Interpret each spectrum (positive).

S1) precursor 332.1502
215.021(3%)|150.063(11%)|149.060(100%) "C9H9O2+ (piece *CCOC(=O)c1ccccc1)"|105.034(29%) "C7H5O+ benzoyl"
Annotation: [M+NH4]+ of C18H18O5: Diethylene glycol dibenzoate, O=C(OCCOCCOC(=O)c1ccccc1)c1ccccc1. RT = 197 s.
Chance of each structure for C18H18O5 [M+NH4]+: Diethylene glycol dibenzoate, O=C(OCCOCCOC(=O)c1ccccc1)c1ccccc1 97% | other 3%

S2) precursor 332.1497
150.063(10%)|149.060(100%) "C9H9O2+ (piece *CCOC(=O)c1ccccc1)"|105.034(24%) "C7H5O+ benzoyl"
Annotation: [M+NH4]+ of C18H18O5: Diethylene glycol dibenzoate, O=C(OCCOCCOC(=O)c1ccccc1)c1ccccc1. RT = 259 s.
Chance of each structure for C18H18O5 [M+NH4]+: Diethylene glycol dibenzoate, O=C(OCCOCCOC(=O)c1ccccc1)c1ccccc1 97% | other 3%

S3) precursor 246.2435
246.243(100%) "C14H32NO2+ precursor"|228.231(19%) "C14H30NO+ loss of H2O"|215.026(6%)|123.079(4%)|88.076(16%)
Annotation: Ion formula C14H32NO2+; adduct and structure open. RT = 275 s

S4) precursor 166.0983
166.097(3%) "C8H12N3O+ precursor"|164.117(2%)|149.089(3%)|148.087(11%) "C8H10N3+ loss of H2O"|125.086(9%)|124.087(100%) "C6H10N3+ loss of C2H2O"|123.091(6%) "C7H11N2+ loss of HNCO"|121.085(2%)|107.060(5%) "C6H7N2+ loss of C2H5NO"|83.060(16%) "C4H7N2+ loss of C4H5NO"
Annotation: C8H12N3O+; most likely C8H11N3O as [M+H]+. No structure assigned. RT = 730 s.
Chance of each structure for C8H11N3O [M+H]+: N-(4,6-dimethylpyrimidin-2-yl)acetamide, CC(=O)Nc1nc(C)cc(C)n1 5% | N-(2,5-dimethylpyrimidin-4-yl)acetamide, CC(=O)Nc1nc(C)ncc1C (in silico) 5% | other 90%

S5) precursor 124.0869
124.087(100%) "C6H10N3+ precursor"|122.096(5%)|121.087(2%)|107.061(8%) "C6H7N2+ loss of NH3"|106.062(1%)|94.065(3%)|84.060(2%)|83.060(27%) "C4H7N2+ loss of C2H3N"|66.034(2%) "C4H4N+ loss of C2H6N2"|62.928(2%)
Annotation: Ion formula C6H10N3+; adduct and structure open. RT = 731 s

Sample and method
Sample origin: Homo sapiens
Instrument: maXis
Study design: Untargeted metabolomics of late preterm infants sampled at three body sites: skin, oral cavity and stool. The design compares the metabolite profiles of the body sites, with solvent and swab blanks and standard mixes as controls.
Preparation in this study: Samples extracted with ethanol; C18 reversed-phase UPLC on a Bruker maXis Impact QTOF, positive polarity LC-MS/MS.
Clinical group: healthy late preterm infant
Material: oral cavity swab
Method: C18 RP-UPLC maXis Impact positive mode
